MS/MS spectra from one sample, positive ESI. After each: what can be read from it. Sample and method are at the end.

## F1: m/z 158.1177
56.050: 35.8 [C3H6N+ (loss of C5H10O2)]
69.070: 16.9 [C5H9+ (loss of C3H7NO2)]
70.065: 10.6 [C4H8N+ (loss of C4H8O2)]
86.097: 59.8 [C5H12N+ (loss of C3H4O2)]
87.055: 7.9
102.055: 23.3 [C4H8NO2+ (loss of C4H8)]
112.076: 4.9 [C6H10NO+ (loss of C2H6O)]
112.112: 100.0 [C7H14N+ (loss of CH2O2)]
130.123: 5.6 [C7H16NO+ (loss of CO)]
158.118: 25.3 [precursor]
Call: Ion C8H16NO2+, likely [M+H]+ of C8H15NO2; structure open. Likely class: Carboxylic acids and derivatives. Confidence 0.88. tR 5.3 min.
Candidates for C8H15NO2 [M+H]+, with the chance of each: 2-(ethenylamino)-4-methylpentanoic acid, C=CNC(CC(C)C)C(=O)O (0.13); 2-methyl-4-(2-methylpropyl)-1,3-oxazolidin-5-one, CC(C)CC1NC(C)OC1=O (0.04); something else (0.83)

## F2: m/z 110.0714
56.050: 1.0 [C3H6N+ (loss of C2H2N2)]
66.034: 0.6
67.029: 0.6 [C3H3N2+ (loss of C2H5N)]
68.050: 9.0 [C4H6N+ (loss of CH2N2)]
69.045: 15.0 [C3H5N2+ (loss of C2H3N)]
77.999: 0.8
82.065: 1.1
83.060: 4.1 [C4H7N2+ (loss of HCN)]
87.004: 2.0
93.045: 3.6 [C5H5N2+ (loss of NH3)]
110.071: 100.0 [precursor]
Call: Composition C5H8N3+; not identified further. Confidence 1.00. tR 5.3 min.

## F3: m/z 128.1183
55.055: 4.9
58.065: 4.1 [C3H8N+ (loss of C3H6N2)]
59.061: 3.7
70.065: 46.7 [C4H8N+ (loss of C2H6N2)]
82.065: 21.1 [C5H8N+ (loss of CH6N2)]
85.076: 10.7 [C4H9N2+ (loss of C2H5N)]
86.060: 4.3
100.076: 6.2
111.092: 100.0 [C6H11N2+ (loss of NH3)]
128.118: 16.6 [precursor]
Call: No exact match. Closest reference: 2-(Piperazin-1-yl)ethanamine, NCCN1CCNCC1 ([M+H]+ 130.1339), shifted by -2.0157 (-H2). That gives C6H13N3 ([M+H]+). The link is tentative. tR 5.4 min.

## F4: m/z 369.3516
55.055: 11.3 [C4H7+]
57.070: 11.1 [C4H9+]
67.054: 18.0 [C5H7+]
69.070: 18.1 [C5H9+]
81.070: 39.8 [C6H9+]
83.086: 14.6 [C6H11+]
91.054: 10.1 [C7H7+]
93.070: 18.0 [C7H9+]
95.086: 38.9 [C7H11+]
105.070: 18.1 [C8H9+]
107.086: 17.5 [C8H11+]
109.101: 31.1 [C8H13+]
119.086: 18.2 [C9H11+]
121.101: 12.7 [C9H13+]
123.117: 10.6 [C9H15+]
133.102: 14.0 [C10H13+]
135.117: 25.2 [C10H15+]
147.117: 40.1 [C11H15+]
149.133: 10.5 [C11H17+]
161.133: 28.5 [C12H17+]
175.148: 10.9 [C13H19+ (loss of C14H26)]
369.352: 100.0 [precursor]
Call: Composition C27H45+; not identified further. Likely class: Steroids and steroid derivatives. Confidence 1.00. tR 5.3 min.

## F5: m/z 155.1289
55.055: 11.1 [C4H7+ (loss of C3H8N4)]
56.050: 7.2 [C3H6N+ (loss of C4H9N3)]
67.054: 8.1 [C5H7+ (loss of C2H8N4)]
70.065: 23.0 [C4H8N+ (loss of C3H7N3)]
72.081: 41.9 [C4H10N+ (loss of C3H5N3)]
72.937: 7.6
73.076: 22.5 [C3H9N2+ (loss of C4H6N2)]
83.061: 8.8 [C4H7N2+ (loss of C3H8N2)]
85.076: 8.5 [C4H9N2+ (loss of C3H6N2)]
95.060: 8.0 [C5H7N2+ (loss of C2H8N2)]
97.076: 21.1 [C5H9N2+ (loss of C2H6N2)]
98.071: 22.8 [C4H8N3+ (loss of C3H7N)]
109.076: 14.6 [C6H9N2+ (loss of CH6N2)]
111.092: 12.4 [C6H11N2+ (loss of CH4N2)]
112.087: 28.0 [C5H10N3+ (loss of C2H5N)]
113.108: 7.1 [C6H13N2+ (loss of CH2N2)]
113.964: 8.6
114.066: 12.5
114.103: 73.1 [C5H12N3+ (loss of C2H3N)]
127.087: 7.2
138.103: 19.7 [C7H12N3+ (loss of NH3)]
155.129: 100.0 [precursor]
Call: Composition C7H15N4+; not identified further. Confidence 1.00. tR 5.5 min.

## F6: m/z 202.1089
67.029: 5.7 [C3H3N2+ (loss of C7H9N3)]
68.050: 9.0 [C4H6N+ (loss of C6H6N4)]
70.065: 6.8 [C4H8N+ (loss of C6H4N4)]
79.029: 11.8 [C4H3N2+ (loss of C6H9N3)]
81.045: 7.1 [C4H5N2+ (loss of C6H7N3)]
93.045: 19.2 [C5H5N2+ (loss of C5H7N3)]
95.061: 12.8 [C5H7N2+ (loss of C5H5N3)]
107.060: 6.2 [C6H7N2+ (loss of C4H5N3)]
119.061: 7.0 [C7H7N2+ (loss of C3H5N3)]
120.056: 33.2 [C6H6N3+ (loss of C4H6N2)]
121.063: 14.0 [C6H7N3+•]
122.071: 6.6 [C6H8N3+ (loss of C4H4N2)]
134.071: 22.5 [C7H8N3+ (loss of C3H4N2)]
160.087: 7.0 [C9H10N3+ (loss of CH2N2)]
161.013: 6.0
161.082: 100.0 [C8H9N4+ (loss of C2H3N)]
162.090: 24.0 [C8H10N4+•]
175.098: 19.5 [C9H11N4+ (loss of HCN)]
179.007: 17.1
179.093: 14.4
184.133: 14.4
202.109: 91.5 [precursor]
Call: Composition C10H12N5+; not identified further. Confidence 0.99. tR 5.4 min.

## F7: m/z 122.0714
54.034: 5.9 [C3H4N+ (loss of C3H4N2)]
57.058: 0.6
68.050: 2.8 [C4H6N+ (loss of C2H2N2)]
70.065: 0.9
80.050: 0.7 [C5H6N+ (loss of CH2N2)]
81.045: 15.7 [C4H5N2+ (loss of C2H3N)]
82.053: 5.9
93.045: 0.8 [C5H5N2+ (loss of CH3N)]
94.065: 2.7
95.060: 12.4 [C5H7N2+ (loss of HCN)]
96.044: 0.5
105.045: 3.0 [C6H5N2+ (loss of NH3)]
105.070: 7.4
107.048: 1.0
107.073: 0.7
122.071: 100.0 [precursor]
Call: Composition C6H8N3+; not identified further. Confidence 1.00. tR 5.4 min.

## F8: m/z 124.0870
54.034: 1.9 [C3H4N+ (loss of C3H6N2)]
56.050: 2.9 [C3H6N+ (loss of C3H4N2)]
68.050: 0.9 [C4H6N+ (loss of C2H4N2)]
70.065: 0.9 [C4H8N+ (loss of C2H2N2)]
80.050: 3.9 [C5H6N+ (loss of CH4N2)]
81.045: 7.0 [C4H5N2+ (loss of C2H5N)]
82.065: 1.1 [C5H8N+ (loss of CH2N2)]
83.060: 11.3 [C4H7N2+ (loss of C2H3N)]
96.045: 2.4
96.068: 1.1
97.040: 0.8
97.076: 3.0 [C5H9N2+ (loss of HCN)]
107.061: 4.9 [C6H7N2+ (loss of NH3)]
124.087: 100.0 [precursor]
Call: Composition C6H10N3+; not identified further. Confidence 1.00. tR 5.4 min.

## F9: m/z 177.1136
54.034: 8.3 [C3H4N+ (loss of C6H9N3)]
56.050: 6.6 [C3H6N+ (loss of C6H7N3)]
68.050: 11.2 [C4H6N+ (loss of C5H7N3)]
81.045: 6.3 [C4H5N2+ (loss of C5H8N2)]
83.060: 6.4 [C4H7N2+ (loss of C5H6N2)]
94.065: 6.2 [C6H8N+ (loss of C3H5N3)]
95.060: 26.3 [C5H7N2+ (loss of C4H6N2)]
96.068: 6.1
97.076: 10.8 [C5H9N2+ (loss of C4H4N2)]
107.061: 6.5 [C6H7N2+ (loss of C3H6N2)]
108.056: 5.4 [C5H6N3+ (loss of C4H7N)]
109.076: 20.7 [C6H9N2+ (loss of C3H4N2)]
119.061: 7.2 [C7H7N2+ (loss of C2H6N2)]
122.071: 12.8 [C6H8N3+ (loss of C3H5N)]
134.071: 16.5 [C7H8N3+ (loss of C2H5N)]
135.067: 7.9 [C6H7N4+ (loss of C3H6)]
135.091: 6.9 [C8H11N2+ (loss of CH2N2)]
136.087: 37.1 [C7H10N3+ (loss of C2H3N)]
137.095: 19.9 [C7H11N3+•]
150.103: 10.6 [C8H12N3+ (loss of HCN)]
160.087: 11.5 [C9H10N3+ (loss of NH3)]
177.114: 100.0 [precursor]
Call: Composition C9H13N4+; not identified further. Confidence 1.00. tR 5.4 min.

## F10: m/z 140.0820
56.050: 12.6 [C3H6N+ (loss of C3H4N2O)]
57.045: 7.5 [C2H5N2+ (loss of C4H5NO)]
58.029: 15.4 [C2H4NO+ (loss of C4H6N2)]
58.065: 5.3 [C3H8N+ (loss of C3H2N2O)]
59.061: 5.0 [C2H7N2+ (loss of C4H3NO)]
68.050: 4.0 [C4H6N+ (loss of C2H4N2O)]
70.065: 8.7 [C4H8N+ (loss of C2H2N2O)]
71.060: 4.9 [C3H7N2+ (loss of C3H3NO)]
74.097: 6.8
81.045: 5.5 [C4H5N2+ (loss of C2H5NO)]
82.065: 5.9 [C5H8N+ (loss of CH2N2O)]
95.060: 6.2 [C5H7N2+ (loss of CH3NO)]
97.076: 6.4 [C5H9N2+ (loss of HNCO)]
98.071: 100.0 [C4H8N3+ (loss of C2H2O)]
98.096: 5.3
99.055: 18.4 [C4H7N2O+ (loss of C2H3N)]
99.092: 6.0
112.087: 4.7 [C5H10N3+ (loss of CO)]
122.071: 48.4 [C6H8N3+ (loss of H2O)]
123.056: 3.7
123.092: 5.5
140.082: 63.5 [precursor]
Call: Ion C6H10N3O+, likely [M+H]+ of C6H9N3O; structure open. Confidence 0.84. tR 5.5 min.

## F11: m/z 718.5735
60.081: 6.2 [C3H10N+]
71.073: 3.1
86.097: 30.5 [C5H12N+]
98.984: 3.1
125.000: 21.3 [C2H6O4P+]
184.074: 100.0 [C5H15NO4P+]
Call: Lipid: PC O-32:1 (C40H80NO7P, [M+H]+). tR 5.4 min.

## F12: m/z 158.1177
56.050: 32.8 [C3H6N+ (loss of C5H10O2)]
69.070: 16.4 [C5H9+ (loss of C3H7NO2)]
70.065: 10.5 [C4H8N+ (loss of C4H8O2)]
86.096: 65.4 [C5H12N+ (loss of C3H4O2)]
87.055: 5.7
102.055: 22.8 [C4H8NO2+ (loss of C4H8)]
112.076: 4.2 [C6H10NO+ (loss of C2H6O)]
112.112: 100.0 [C7H14N+ (loss of CH2O2)]
130.123: 7.0 [C7H16NO+ (loss of CO)]
158.118: 25.5 [precursor]
Call: Ion C8H16NO2+, likely [M+H]+ of C8H15NO2; structure open. Likely class: Carboxylic acids and derivatives. Confidence 0.88. tR 5.5 min.
Candidates for C8H15NO2 [M+H]+, with the chance of each: 2-(ethenylamino)-4-methylpentanoic acid, C=CNC(CC(C)C)C(=O)O (0.13); 2-methyl-4-(2-methylpropyl)-1,3-oxazolidin-5-one, CC(C)CC1NC(C)OC1=O (0.04); something else (0.83)

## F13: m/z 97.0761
54.034: 1.5 [C3H4N+ (loss of C2H5N)]
56.050: 20.2 [C3H6N+ (loss of C2H3N)]
57.058: 1.6
68.050: 1.9 [C4H6N+ (loss of CH3N)]
69.045: 1.6 [C3H5N2+ (loss of C2H4)]
70.065: 13.7 [C4H8N+ (loss of HCN)]
80.050: 5.7 [C5H6N+ (loss of NH3)]
82.053: 3.3
97.076: 100.0 [precursor]
Call: Composition C5H9N2+; not identified further. Confidence 1.00. tR 5.3 min.

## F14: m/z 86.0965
53.003: 1.1
55.018: 1.0
56.050: 1.3 [C3H6N+ (loss of C2H6)]
57.058: 1.4
58.065: 6.4 [C3H8N+ (loss of C2H4)]
68.050: 1.4
69.034: 2.2
69.070: 10.6 [C5H9+ (loss of NH3)]
71.060: 0.7
71.073: 4.8
86.097: 100.0 [precursor]
Call: Composition C5H12N+; not identified further. Confidence 1.00. tR 5.5 min.

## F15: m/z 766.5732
60.081: 6.0 [C3H10N+]
71.073: 3.7
86.097: 30.9 [C5H12N+]
98.984: 4.0 [H4O4P+]
125.000: 21.1 [C2H6O4P+]
184.074: 100.0 [C5H15NO4P+]
Call: Lipid: PC O-36:5 (C44H80NO7P, [M+H]+). tR 5.3 min.

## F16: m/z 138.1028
56.050: 21.6 [C3H6N+ (loss of C4H6N2)]
58.065: 2.5 [C3H8N+ (loss of C4H4N2)]
68.050: 3.4 [C4H6N+ (loss of C3H6N2)]
69.045: 3.9 [C3H5N2+ (loss of C4H7N)]
70.065: 7.5 [C4H8N+ (loss of C3H4N2)]
80.049: 4.8 [C5H6N+ (loss of C2H6N2)]
81.045: 2.6 [C4H5N2+ (loss of C3H7N)]
81.057: 1.8
82.065: 4.3 [C5H8N+ (loss of C2H4N2)]
83.061: 6.0 [C4H7N2+ (loss of C3H5N)]
94.065: 5.1 [C6H8N+ (loss of CH4N2)]
95.060: 9.8 [C5H7N2+ (loss of C2H5N)]
96.044: 3.1
96.056: 3.4 [C4H6N3+ (loss of C3H6)]
96.081: 3.2 [C6H10N+ (loss of CH2N2)]
97.040: 4.0
97.076: 19.5 [C5H9N2+ (loss of C2H3N)]
110.060: 4.5
110.071: 3.9 [C5H8N3+ (loss of C2H4)]
111.091: 3.2 [C6H11N2+ (loss of HCN)]
121.076: 14.0 [C7H9N2+ (loss of NH3)]
138.103: 100.0 [precursor]
Call: Composition C7H12N3+; not identified further. Confidence 1.00. tR 5.5 min.

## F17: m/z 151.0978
56.050: 3.6
58.066: 5.1 [C3H8N+ (loss of C4H3N3)]
67.029: 4.2 [C3H3N2+ (loss of C4H8N2)]
68.050: 14.2 [C4H6N+ (loss of C3H5N3)]
69.045: 15.1 [C3H5N2+ (loss of C4H6N2)]
81.045: 3.9
82.065: 6.2 [C5H8N+ (loss of C2H3N3)]
83.060: 13.3 [C4H7N2+ (loss of C3H4N2)]
84.056: 4.9 [C3H6N3+ (loss of C4H5N)]
93.045: 5.9 [C5H5N2+ (loss of C2H6N2)]
95.060: 3.2
96.056: 3.9
107.060: 3.2
108.056: 4.8 [C5H6N3+ (loss of C2H5N)]
109.076: 12.4 [C6H9N2+ (loss of CH2N2)]
110.035: 4.8
110.071: 56.8 [C5H8N3+ (loss of C2H3N)]
111.079: 100.0
124.087: 18.3 [C6H10N3+ (loss of HCN)]
134.071: 14.7 [C7H8N3+ (loss of NH3)]
151.098: 94.3 [precursor]
Call: Composition C7H11N4+; not identified further. Confidence 0.99. tR 5.5 min.

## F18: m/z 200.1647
56.050: 5.2 [C3H6N+ (loss of C8H16O2)]
66.034: 10.1 [C4H4N+ (loss of C7H18O2)]
69.070: 20.8 [C5H9+ (loss of C6H13NO2)]
70.065: 18.7 [C4H8N+ (loss of C7H14O2)]
71.086: 18.5 [C5H11+ (loss of C6H11NO2)]
84.081: 4.5 [C5H10N+ (loss of C6H12O2)]
86.096: 58.9 [C5H12N+ (loss of C6H10O2)]
88.039: 11.3 [C3H6NO2+ (loss of C8H16)]
95.060: 5.4
98.097: 16.5 [C6H12N+ (loss of C5H10O2)]
112.112: 6.1 [C7H14N+ (loss of C4H8O2)]
118.040: 14.6
132.056: 5.5
133.063: 5.0
136.051: 7.2
154.159: 100.0 [C10H20N+ (loss of CH2O2)]
158.998: 4.9
159.067: 13.9
160.075: 19.4
173.083: 5.5
177.008: 35.2
200.165: 86.1 [precursor]
Call: Composition C11H22NO2+; not identified further. Likely class: Carboxylic acids and derivatives. Confidence 0.99. tR 5.5 min.

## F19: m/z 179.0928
56.013: 33.3 [C2H2NO+ (loss of C6H9N3)]
56.050: 9.6 [C3H6N+ (loss of C5H5N3O)]
68.050: 19.9 [C4H6N+ (loss of C4H5N3O)]
69.045: 7.7 [C3H5N2+ (loss of C5H6N2O)]
83.061: 7.3 [C4H7N2+ (loss of C4H4N2O)]
95.060: 41.7 [C5H7N2+ (loss of C3H4N2O)]
96.056: 9.1 [C4H6N3+ (loss of C4H5NO)]
97.040: 14.7 [C4H5N2O+ (loss of C4H6N2)]
97.076: 16.1 [C5H9N2+ (loss of C3H2N2O)]
109.076: 7.4 [C6H9N2+ (loss of C2H2N2O)]
110.072: 14.4 [C5H8N3+ (loss of C3H3NO)]
111.092: 8.5 [C6H11N2+ (loss of C2N2O)]
120.056: 9.2 [C6H6N3+ (loss of C2H5NO)]
121.076: 9.2 [C7H9N2+ (loss of CH2N2O)]
122.072: 7.0 [C6H8N3+ (loss of C2H3NO)]
136.087: 16.5 [C7H10N3+ (loss of HNCO)]
137.082: 100.0 [C6H9N4+ (loss of C2H2O)]
137.108: 6.6
138.103: 23.9
162.103: 12.7
164.040: 6.5
179.093: 39.9 [precursor]
Call: Composition C8H11N4O+; not identified further. Confidence 0.98. tR 5.4 min.

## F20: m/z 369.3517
55.055: 11.2 [C4H7+]
57.070: 12.7 [C4H9+]
67.054: 17.5 [C5H7+]
69.070: 16.6 [C5H9+]
81.070: 38.3 [C6H9+]
83.086: 15.8 [C6H11+]
91.054: 9.9 [C7H7+]
93.070: 16.9 [C7H9+]
95.086: 39.1 [C7H11+]
105.070: 20.3 [C8H9+]
107.086: 16.6 [C8H11+]
109.101: 29.4 [C8H13+]
119.086: 16.6 [C9H11+]
121.101: 10.7 [C9H13+]
123.117: 11.1 [C9H15+]
133.102: 13.6 [C10H13+]
135.117: 24.3 [C10H15+]
147.117: 43.6 [C11H15+]
149.133: 11.9 [C11H17+]
161.133: 33.4 [C12H17+]
175.148: 11.7 [C13H19+ (loss of C14H26)]
369.352: 100.0 [precursor]
Call: Composition C27H45+; not identified further. Likely class: Steroids and steroid derivatives. Confidence 1.00. tR 5.5 min.

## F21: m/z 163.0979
54.034: 51.8 [C3H4N+ (loss of C5H7N3)]
56.050: 4.0 [C3H6N+ (loss of C5H5N3)]
68.050: 4.0 [C4H6N+ (loss of C4H5N3)]
80.050: 3.1 [C5H6N+ (loss of C3H5N3)]
81.045: 41.4 [C4H5N2+ (loss of C4H6N2)]
82.053: 35.1
83.060: 4.6 [C4H7N2+ (loss of C4H4N2)]
95.060: 16.3 [C5H7N2+ (loss of C3H4N2)]
97.076: 4.5 [C5H9N2+ (loss of C3H2N2)]
98.071: 2.5
105.045: 3.4 [C6H5N2+ (loss of C2H6N2)]
107.060: 2.9 [C6H7N2+ (loss of C2H4N2)]
108.056: 2.9 [C5H6N3+ (loss of C3H5N)]
110.072: 2.4
120.056: 6.3 [C6H6N3+ (loss of C2H5N)]
121.076: 6.4 [C7H9N2+ (loss of CH2N2)]
122.071: 65.9 [C6H8N3+ (loss of C2H3N)]
123.079: 30.3 [C6H9N3+•]
136.087: 23.7 [C7H10N3+ (loss of HCN)]
140.082: 9.1
146.071: 5.7 [C8H8N3+ (loss of NH3)]
163.098: 100.0 [precursor]
Call: Composition C8H11N4+; not identified further. Confidence 1.00. tR 5.5 min.

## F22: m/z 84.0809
55.055: 1.8 [C4H7+ (loss of CH3N)]
56.050: 33.3 [C3H6N+ (loss of C2H4)]
57.053: 19.7
67.054: 2.4 [C5H7+ (loss of NH3)]
69.058: 1.1
84.081: 100.0 [precursor]
Call: Composition C5H10N+; not identified further. May be an in-source fragment. Confidence 1.00. tR 5.5 min.

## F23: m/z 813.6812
60.081: 5.1 [C3H10N+]
71.073: 3.5
86.097: 28.6 [C5H12N+]
98.984: 3.8
125.000: 21.9 [C2H6O4P+]
184.074: 100.0 [C5H15NO4P+]
185.077: 3.6
Call: sphingomyelin; SM 42:2;O2; C47H93N2O6P; [M+H]+. tR 5.5 min.

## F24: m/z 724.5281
55.055: 15.0 [C4H7+]
57.034: 9.5 [C3H5O+]
67.054: 41.2 [C5H7+]
69.034: 7.5 [C4H5O+]
69.070: 13.6 [C5H9+]
79.054: 28.8 [C6H7+]
81.070: 29.2 [C6H9+]
91.054: 38.0 [C7H7+]
93.070: 31.2 [C7H9+]
95.086: 27.8 [C7H11+]
97.065: 9.4 [C6H9O+]
105.070: 19.3 [C8H9+]
107.086: 10.2 [C8H11+]
117.070: 9.3 [C9H9+]
119.086: 20.7 [C9H11+]
121.101: 15.4 [C9H13+]
133.101: 8.2 [C10H13+]
203.179: 11.9 [C15H23+]
266.284: 11.9 [C18H36N+]
269.227: 6.9 [C20H29+]
361.274: 100.0 [C23H37O3+]
364.261: 40.6 [C18H39NO4P+]
Call: Composition C41H75NO7P+; not identified further. Likely class: Glycerophospholipids. Confidence 1.00. tR 5.4 min.

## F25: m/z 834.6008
60.081: 6.2 [C3H10N+]
71.073: 4.5
86.097: 32.5 [C5H12N+]
98.984: 3.1
125.000: 22.1 [C2H6O4P+]
184.074: 100.0 [C5H15NO4P+]
Call: [M+H]+ of PC 40:6, C48H84NO8P (rule-based lipid annotation). tR 5.3 min.

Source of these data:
Source: Mus musculus
Acquired on: Q Exactive
Setting: 7.5 cm from anus
Time: 12 days post infection
Treatment: uninfected control
Health: healthy
Method: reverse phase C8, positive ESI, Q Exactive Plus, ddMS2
Material: large intestine tissue
Dataset: Mice GIMap Large-Intestine Positive
